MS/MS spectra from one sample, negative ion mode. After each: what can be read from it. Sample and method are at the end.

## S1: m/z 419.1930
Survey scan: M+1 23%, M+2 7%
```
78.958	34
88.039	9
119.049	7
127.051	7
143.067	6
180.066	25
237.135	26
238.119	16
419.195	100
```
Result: Unassigned. Retention 5.1 min. Collision energy 40.

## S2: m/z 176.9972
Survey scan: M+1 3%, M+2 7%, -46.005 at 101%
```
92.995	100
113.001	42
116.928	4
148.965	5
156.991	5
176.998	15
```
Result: The ion is C4H2F5O2-. Estimated probability 0.95. Retention 5.1 min. Collision energy 40.
Peak assignments: m/z 176.998 precursor | m/z 156.991 C4HF4O2- loss of HF | m/z 113.001 C3HF4- loss of CHFO2 | m/z 92.995 C3F3- loss of CH2F2O2

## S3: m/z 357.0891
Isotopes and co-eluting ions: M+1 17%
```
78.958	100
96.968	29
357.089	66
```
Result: The ion is C11H22N2O7PS-. Likely class: Organic phosphoric acids and derivatives. Estimated probability 0.98. Retention 5.3 min. Collision energy 40.
Peak assignments: m/z 357.089 precursor | m/z 96.968 H2O4P- | m/z 78.958 O3P-

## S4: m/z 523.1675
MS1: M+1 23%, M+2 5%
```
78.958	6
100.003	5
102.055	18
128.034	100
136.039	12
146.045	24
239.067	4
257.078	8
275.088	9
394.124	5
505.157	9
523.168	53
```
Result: Ion C22H27N4O11-, likely [M-H]- of C22H28N4O11; structure open. Estimated probability 0.91. Retention 5.0 min. Collision energy 40.
Structure candidates for C22H28N4O11 [M-H]-, most likely first: Nc1ccc(C(=O)NC(CCC(=O)NC(CCC(=O)NC(CCC(=O)O)C(=O)O)C(=O)O)C(=O)O)cc1 (49%) | Nc1ccc(C(=O)NC(CCC(=O)O)C(=O)NC(CCC(=O)O)C(=O)NC(CCC(=O)O)C(=O)O)cc1 (3%) | not listed (48%)
Peak assignments: m/z 523.168 precursor | m/z 505.157 C22H25N4O10- loss of H2O | m/z 394.124 C17H20N3O8- | m/z 257.078 C10H13N2O6- | m/z 239.067 C10H11N2O5- | m/z 146.045 C5H8NO4- | m/z 136.039 C7H6NO2- | m/z 128.034 C5H6NO3- | m/z 102.055 C4H8NO2- | m/z 100.003 C3H2NO3-

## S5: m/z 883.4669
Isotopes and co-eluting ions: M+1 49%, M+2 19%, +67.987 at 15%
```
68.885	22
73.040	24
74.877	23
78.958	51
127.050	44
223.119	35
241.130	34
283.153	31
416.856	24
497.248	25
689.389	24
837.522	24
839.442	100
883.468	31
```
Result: No confident match or formula. Retention 5.1 min. Collision energy 40.

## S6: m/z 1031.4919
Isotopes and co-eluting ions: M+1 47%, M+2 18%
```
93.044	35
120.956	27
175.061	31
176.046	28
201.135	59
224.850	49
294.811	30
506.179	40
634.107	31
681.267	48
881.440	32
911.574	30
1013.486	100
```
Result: Unassigned. Retention 5.1 min. Collision energy 40.

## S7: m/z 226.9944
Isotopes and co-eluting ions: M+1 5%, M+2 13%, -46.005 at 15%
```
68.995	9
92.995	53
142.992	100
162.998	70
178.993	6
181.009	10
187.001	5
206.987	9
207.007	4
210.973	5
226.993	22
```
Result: The ion is C5H2F7O2-. Estimated probability 0.97. Retention 5.6 min. Collision energy 40.
Peak assignments: m/z 226.993 precursor | m/z 206.987 C5HF6O2- loss of HF | m/z 178.993 C4HF6O- loss of CHFO | m/z 162.998 C4HF6- loss of CHFO2 | m/z 142.992 C4F5- loss of CH2F2O2 | m/z 92.995 C3F3- | m/z 68.995 CF3-

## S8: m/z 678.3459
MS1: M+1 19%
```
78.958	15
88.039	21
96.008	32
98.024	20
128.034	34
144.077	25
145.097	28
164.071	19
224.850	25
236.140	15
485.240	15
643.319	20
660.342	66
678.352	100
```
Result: No annotation. Retention 5.4 min. Collision energy 40.

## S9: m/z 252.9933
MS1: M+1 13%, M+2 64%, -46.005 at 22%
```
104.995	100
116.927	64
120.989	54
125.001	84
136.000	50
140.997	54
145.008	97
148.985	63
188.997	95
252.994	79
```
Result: The ion is C6H3F6O4-. Estimated probability 0.99. Retention 5.1 min. Collision energy 40.
Peak assignments: m/z 252.994 precursor | m/z 188.997 C5H2F5O2- loss of CHFO2 | m/z 145.008 C4H2F5- | m/z 140.997 C4HF4O- | m/z 120.989 C4F3O- | m/z 104.995 C4F3-

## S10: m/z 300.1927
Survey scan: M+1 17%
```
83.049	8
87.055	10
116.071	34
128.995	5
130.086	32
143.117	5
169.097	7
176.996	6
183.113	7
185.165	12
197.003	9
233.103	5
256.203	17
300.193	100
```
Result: Ion C14H26N3O4-, likely [M-H]- of C14H27N3O4; structure open. Estimated probability 0.98. Retention 5.5 min. Collision energy 40.
Peak assignments: m/z 300.193 precursor | m/z 256.203 C13H26N3O2- loss of CO2 | m/z 185.165 C10H21N2O- | m/z 183.113 C9H15N2O2- | m/z 169.097 C8H13N2O2- | m/z 143.117 C7H15N2O- | m/z 130.086 C6H12NO2- | m/z 128.995 C3HN2O4- | m/z 116.071 C5H10NO2- | m/z 87.055 C3H7N2O- | m/z 83.049 C5H7O-

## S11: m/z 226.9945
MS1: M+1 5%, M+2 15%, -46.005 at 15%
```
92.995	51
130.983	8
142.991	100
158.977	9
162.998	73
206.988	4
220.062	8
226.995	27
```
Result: The ion is C5H2F7O2-. Estimated probability 0.99. Retention 5.4 min. Collision energy 40.
Peak assignments: m/z 226.995 precursor | m/z 206.988 C5HF6O2- loss of HF | m/z 162.998 C4HF6- loss of CHFO2 | m/z 142.991 C4F5- loss of CH2F2O2 | m/z 92.995 C3F3-

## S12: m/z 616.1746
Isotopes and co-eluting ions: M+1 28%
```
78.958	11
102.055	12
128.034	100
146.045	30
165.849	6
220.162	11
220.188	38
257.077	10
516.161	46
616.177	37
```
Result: No confident match or formula. Retention 5.1 min. Collision energy 40.

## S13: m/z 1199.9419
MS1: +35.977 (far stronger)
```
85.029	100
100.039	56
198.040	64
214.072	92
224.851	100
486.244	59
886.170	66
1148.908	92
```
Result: No confident match or formula. Retention 5.0 min. Collision energy 40.

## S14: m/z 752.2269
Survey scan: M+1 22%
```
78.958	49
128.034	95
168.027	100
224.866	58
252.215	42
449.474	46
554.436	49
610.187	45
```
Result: Unassigned. Retention 5.1 min. Collision energy 40.

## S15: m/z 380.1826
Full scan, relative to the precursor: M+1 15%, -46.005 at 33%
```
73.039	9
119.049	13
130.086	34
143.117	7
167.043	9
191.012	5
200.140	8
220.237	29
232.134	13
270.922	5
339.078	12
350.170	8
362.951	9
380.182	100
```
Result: The ion is C16H27N3NaO6-. This ion alone may not settle the call. Estimated probability 0.93. Retention 5.4 min. Collision energy 40.
Peak assignments: m/z 380.182 precursor | m/z 350.170 C15H25N3NaO5- loss of CH2O | m/z 232.134 C14H18NO2- | m/z 167.043 C5H8N2NaO3- | m/z 143.117 C7H15N2O- | m/z 130.086 C6H12NO2- | m/z 73.039 C2H5N2O-

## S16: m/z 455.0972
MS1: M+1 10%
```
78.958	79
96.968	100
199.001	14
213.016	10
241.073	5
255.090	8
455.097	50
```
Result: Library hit: flavin mononucleotide; C17H21N4O9P; [M-H]-; Cc1cc2nc3c(=O)[nH]c(=O)nc-3n(CC(O)C(O)C(O)COP(=O)(O)O)c2cc1C. Retention 5.4 min. Collision energy 40.
Peak assignments: m/z 455.097 precursor | m/z 96.968 H2O4P- dihydrogen phosphate | m/z 78.958 O3P- metaphosphate

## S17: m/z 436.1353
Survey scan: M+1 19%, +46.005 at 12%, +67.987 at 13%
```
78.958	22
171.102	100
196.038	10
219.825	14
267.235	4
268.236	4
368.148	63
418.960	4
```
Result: No confident match or formula. Retention 5.6 min. Collision energy 40.

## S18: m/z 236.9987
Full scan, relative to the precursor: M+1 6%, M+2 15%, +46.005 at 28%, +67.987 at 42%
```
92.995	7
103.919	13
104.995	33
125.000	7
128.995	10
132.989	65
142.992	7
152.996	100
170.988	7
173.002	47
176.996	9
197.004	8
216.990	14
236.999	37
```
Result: The ion is C6H3F6O3-. Estimated probability 0.98. Retention 5.5 min. Collision energy 40.
Peak assignments: m/z 236.999 precursor | m/z 216.990 C6H2F5O3- loss of HF | m/z 176.996 C4H2F5O2- loss of C2HFO | m/z 173.002 C5H2F5O- loss of CHFO2 | m/z 142.992 C4F5- loss of C2H3FO3 | m/z 132.989 C5F3O- | m/z 104.995 C4F3- | m/z 92.995 C3F3-

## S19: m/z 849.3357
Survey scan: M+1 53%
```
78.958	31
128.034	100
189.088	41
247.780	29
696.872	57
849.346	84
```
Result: No confident match or formula. Retention 5.0 min. Collision energy 40.

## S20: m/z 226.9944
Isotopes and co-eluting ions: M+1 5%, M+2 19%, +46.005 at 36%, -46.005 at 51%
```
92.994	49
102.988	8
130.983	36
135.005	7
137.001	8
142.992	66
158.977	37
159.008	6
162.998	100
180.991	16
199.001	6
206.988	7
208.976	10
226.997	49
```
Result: The ion is C5H2F7O2-. Estimated probability 0.96. Retention 5.2 min. Collision energy 40.
Peak assignments: m/z 206.988 C5HF6O2- loss of HF | m/z 162.998 C4HF6- loss of CHFO2 | m/z 142.992 C4F5- loss of CH2F2O2 | m/z 137.001 C5HF4- loss of HF3O2 | m/z 92.994 C3F3-

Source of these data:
Source: Edwardsiella tarda
MS platform: Agilent 6470A
Medium: M9 minimal medium
Treatment: exogenous L-arginine
Strain: ATCC 15947
Time: 5 h
Material: Bacterial cells
Sample metadata: sample source: Wild-type
Study: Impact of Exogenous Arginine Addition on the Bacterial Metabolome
